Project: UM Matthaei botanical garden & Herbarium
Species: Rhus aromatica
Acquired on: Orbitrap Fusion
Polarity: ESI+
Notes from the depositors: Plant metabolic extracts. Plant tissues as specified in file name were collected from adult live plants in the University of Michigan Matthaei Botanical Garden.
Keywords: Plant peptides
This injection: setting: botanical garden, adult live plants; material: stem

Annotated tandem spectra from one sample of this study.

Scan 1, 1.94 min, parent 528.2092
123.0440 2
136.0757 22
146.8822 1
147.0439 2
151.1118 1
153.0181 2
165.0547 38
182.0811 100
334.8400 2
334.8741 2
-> Ion formula C24H34NO12+; adduct and structure open. Likely class: Carboxylic acids and derivatives.
Annotated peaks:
  m/z 136.0757 C8H10NO+
  m/z 165.0547 C9H9O3+
  m/z 182.0811 C9H12NO3+

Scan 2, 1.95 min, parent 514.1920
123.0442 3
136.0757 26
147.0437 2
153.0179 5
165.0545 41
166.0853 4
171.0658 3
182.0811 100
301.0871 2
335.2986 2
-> Ion formula C23H32NO12+; adduct and structure open. Likely class: Carboxylic acids and derivatives.
Annotated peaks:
  m/z 136.0757 C8H10NO+
  m/z 153.0179 C7H5O4+
  m/z 165.0545 C9H9O3+
  m/z 182.0811 C9H12NO3+

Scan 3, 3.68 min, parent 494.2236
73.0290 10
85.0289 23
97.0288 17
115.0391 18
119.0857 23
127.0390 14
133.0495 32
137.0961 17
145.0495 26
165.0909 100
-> Likely formula C21H32O12 ([M+NH4]+, ion C21H36NO12+).
Annotated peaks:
  m/z 73.0290 C3H5O2+
  m/z 85.0289 C4H5O2+
  m/z 97.0288 C5H5O2+
  m/z 115.0391 C5H7O3+
  m/z 119.0857 C9H11+
  m/z 127.0390 C6H7O3+
  m/z 133.0495 C5H9O4+
  m/z 137.0961 C9H13O+
  m/z 145.0495 C6H9O4+
  m/z 165.0909 C10H13O2+

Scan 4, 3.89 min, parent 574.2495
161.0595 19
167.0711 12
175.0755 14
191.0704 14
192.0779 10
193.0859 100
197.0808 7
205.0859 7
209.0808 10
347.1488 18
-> Likely formula C26H36O13 ([M+NH4]+, ion C26H40NO13+).
Annotated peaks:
  m/z 161.0595 C10H9O2+
  m/z 167.0711 C9H11O3+
  m/z 175.0755 C11H11O2+
  m/z 191.0704 C11H11O3+
  m/z 192.0779 C11H12O3+•
  m/z 193.0859 C11H13O3+
  m/z 197.0808 C10H13O4+
  m/z 205.0859 C12H13O3+
  m/z 209.0808 C11H13O4+
  m/z 347.1488 C19H23O6+

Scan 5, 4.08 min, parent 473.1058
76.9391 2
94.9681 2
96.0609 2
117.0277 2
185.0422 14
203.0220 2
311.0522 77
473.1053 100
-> Ion formula C21H22NaO11+; adduct and structure open.
Candidates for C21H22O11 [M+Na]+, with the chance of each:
  Hovetrichoside C, O=C1c2c(OC3OC(CO)C(O)C(O)C3O)cc(O)cc2OC1(O)Cc1ccc(O)cc1, p=0.14
  Maesopsin 6-glucopyranoside, O=C1c2c(O)cc(OC3OC(CO)C(O)C(O)C3O)cc2OC1(O)Cc1ccc(O)cc1, p=0.06
  bombamaloside, CC1=C2OC(C)(C)c3cc(OC4OC(CO)C(O)C(O)C4O)c(C(=O)O)c(c32)C(=O)C1=O, p=0.04
  not listed, p=0.76
Annotated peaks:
  m/z 185.0422 C6H10NaO5+
  m/z 311.0522 C15H12NaO6+
  m/z 473.1053 precursor

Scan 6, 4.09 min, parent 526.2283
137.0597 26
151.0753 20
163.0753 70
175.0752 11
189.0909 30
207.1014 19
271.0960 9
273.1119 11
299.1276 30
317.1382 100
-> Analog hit: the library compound | COc1ccc(C2Oc3c(OC)cc(CCCO)cc3C2COC2OC(CO)C(O)C(O)C2O)cc1OC | [M+NH4]+ | delta -28.0313 | -C2H4. That gives C25H32O11 ([M+NH4]+). The formula is firmer than the structure.
Annotated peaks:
  m/z 137.0597 C8H9O2+
  m/z 151.0753 C9H11O2+
  m/z 163.0753 C10H11O2+
  m/z 175.0752 C11H11O2+
  m/z 189.0909 C12H13O2+
  m/z 207.1014 C12H15O3+
  m/z 271.0960 C16H15O4+
  m/z 273.1119 C16H17O4+
  m/z 299.1276 C18H19O4+
  m/z 317.1382 C18H21O5+

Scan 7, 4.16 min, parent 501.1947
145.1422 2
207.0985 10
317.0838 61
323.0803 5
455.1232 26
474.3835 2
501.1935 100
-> Likely formula C21H34O12 ([M+Na]+, ion C21H34NaO12+).
Candidates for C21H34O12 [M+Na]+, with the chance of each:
  CC(C)(O)C1CC=C(C(=O)OC2OC(COC3OCC(O)C(O)C3O)C(O)C(O)C2O)CC1, p=0.24
  CC(C)(O)C1CC=C(C(=O)OC2OC(COC3OCC(O)(CO)C3O)C(O)C(O)C2O)CC1 (in silico), p=0.06
  not listed, p=0.70
Annotated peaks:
  m/z 207.0985 C10H16NaO3+
  m/z 317.0838 C11H18NaO9+
  m/z 501.1935 precursor

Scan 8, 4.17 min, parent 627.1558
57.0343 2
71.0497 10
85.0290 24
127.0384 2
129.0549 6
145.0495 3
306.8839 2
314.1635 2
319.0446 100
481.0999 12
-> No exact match. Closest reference: kaempferol-3-O-rutinoside, CC1OC(OCC2OC(Oc3c(-c4ccc(O)cc4)oc4cc(O)cc(O)c4c3=O)C(O)C(O)C2O)C(O)C(O)C1O ([M+H]+ 595.1657), shifted by +31.9898 (+O2). Likely C27H30O17, observed as [M+H]+. Most simply two more oxygens, position undetermined.
Annotated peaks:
  m/z 57.0343 C3H5O+
  m/z 71.0497 C4H7O+
  m/z 85.0290 C4H5O2+
  m/z 129.0549 C6H9O3+
  m/z 145.0495 C6H9O4+
  m/z 319.0446 C15H11O8+
  m/z 481.0999 C21H21O13+

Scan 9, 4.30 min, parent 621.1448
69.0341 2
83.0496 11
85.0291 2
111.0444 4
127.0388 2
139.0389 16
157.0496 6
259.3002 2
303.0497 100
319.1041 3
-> Ion formula C28H29O16+; adduct and structure open. Likely class: Flavonoids.
Annotated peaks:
  m/z 83.0496 C5H7O+
  m/z 111.0444 C6H7O2+
  m/z 139.0389 C7H7O3+
  m/z 157.0496 C7H9O4+
  m/z 303.0497 C15H11O7+

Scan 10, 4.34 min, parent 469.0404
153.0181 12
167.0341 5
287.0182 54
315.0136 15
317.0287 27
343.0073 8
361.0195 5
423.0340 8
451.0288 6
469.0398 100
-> Best ion formula, uncertain: C22H13O12+.
Annotated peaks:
  m/z 153.0181 C7H5O4+
  m/z 317.0287 C15H9O8+
  m/z 361.0195 C16H9O10+
  m/z 423.0340 C21H11O10+
  m/z 469.0398 precursor

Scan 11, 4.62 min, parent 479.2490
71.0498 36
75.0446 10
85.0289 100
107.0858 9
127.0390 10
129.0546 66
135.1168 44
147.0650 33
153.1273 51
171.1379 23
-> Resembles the [M+H]+ spectrum of 7-Hydroxy-3,7-dimethyl-3-octen-1-yl 6-O-(6-deoxy-alpha-L-mannopyranosyl)-beta-D-glucopyranoside (CC(=CCCC(C)(C)O)CCOC1OC(COC2OC(C)C(O)C(O)C2O)C(O)C(O)C1O, m/z 481.2643); the precursor differs by -H2. That gives C22H38O11 ([M+H]+). The formula is firmer than the structure.
Annotated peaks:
  m/z 71.0498 C4H7O+
  m/z 85.0289 C4H5O2+
  m/z 107.0858 C8H11+
  m/z 127.0390 C6H7O3+
  m/z 129.0546 C6H9O3+
  m/z 135.1168 C10H15+
  m/z 147.0650 C6H11O4+
  m/z 153.1273 C10H17O+

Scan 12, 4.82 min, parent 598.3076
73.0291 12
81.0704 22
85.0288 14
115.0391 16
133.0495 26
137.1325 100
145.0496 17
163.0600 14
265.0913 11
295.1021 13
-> Likely formula C26H44O14 ([M+NH4]+, ion C26H48NO14+).
Annotated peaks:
  m/z 73.0291 C3H5O2+
  m/z 81.0704 C6H9+
  m/z 85.0288 C4H5O2+
  m/z 115.0391 C5H7O3+
  m/z 133.0495 C5H9O4+
  m/z 137.1325 C10H17+
  m/z 145.0496 C6H9O4+
  m/z 163.0600 C6H11O5+
  m/z 265.0913 C10H17O8+
  m/z 295.1021 C11H19O9+

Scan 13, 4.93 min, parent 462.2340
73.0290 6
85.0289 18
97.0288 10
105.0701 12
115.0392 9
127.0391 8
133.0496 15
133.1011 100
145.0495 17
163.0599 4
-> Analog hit: 2-(4-Methoxyphenyl)ethyl 6-O-alpha-L-arabinopyranosyl-beta-D-glucopyranoside | COc1ccc(CCOC2OC(COC3OCC(O)C(O)C3O)C(O)C(O)C2O)cc1 | [M+NH4]+ | delta -1.9793 | +CH2 -O. So [M+NH4]+ of C21H32O10. The formula is firmer than the structure.
Annotated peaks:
  m/z 73.0290 C3H5O2+
  m/z 85.0289 C4H5O2+
  m/z 97.0288 C5H5O2+
  m/z 105.0701 C8H9+
  m/z 115.0392 C5H7O3+
  m/z 127.0391 C6H7O3+
  m/z 133.0496 C5H9O4+
  m/z 133.1011 C10H13+
  m/z 145.0495 C6H9O4+
  m/z 163.0599 C6H11O5+

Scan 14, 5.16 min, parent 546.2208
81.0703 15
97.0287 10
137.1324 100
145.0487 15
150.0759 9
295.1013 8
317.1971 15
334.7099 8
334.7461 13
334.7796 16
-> Ion formula C21H40NO13S+; adduct and structure open.
Annotated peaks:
  m/z 81.0703 C6H9+
  m/z 97.0287 C5H5O2+
  m/z 137.1324 C10H17+
  m/z 145.0487 C6H9O4+
  m/z 150.0759 C5H12NO4+
  m/z 317.1971 C16H29O6+

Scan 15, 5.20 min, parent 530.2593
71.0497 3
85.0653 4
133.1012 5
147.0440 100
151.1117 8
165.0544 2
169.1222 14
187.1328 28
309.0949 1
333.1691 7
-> Likely formula C25H36O11 ([M+NH4]+, ion C25H40NO11+).
Annotated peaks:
  m/z 85.0653 C5H9O+
  m/z 133.1012 C10H13+
  m/z 147.0440 C9H7O2+
  m/z 151.1117 C10H15O+
  m/z 169.1222 C10H17O2+
  m/z 187.1328 C10H19O3+
  m/z 333.1691 C19H25O5+

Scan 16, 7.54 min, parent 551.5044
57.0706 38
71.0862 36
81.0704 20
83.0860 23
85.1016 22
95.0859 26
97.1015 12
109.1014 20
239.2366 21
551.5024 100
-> Ion formula C35H67O4+; adduct and structure open. Likely class: Glycerolipids.
Annotated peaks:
  m/z 57.0706 C4H9+
  m/z 71.0862 C5H11+
  m/z 81.0704 C6H9+
  m/z 83.0860 C6H11+
  m/z 85.1016 C6H13+
  m/z 95.0859 C7H11+
  m/z 97.1015 C7H13+
  m/z 109.1014 C8H13+
  m/z 239.2366 C16H31O+
  m/z 551.5024 precursor
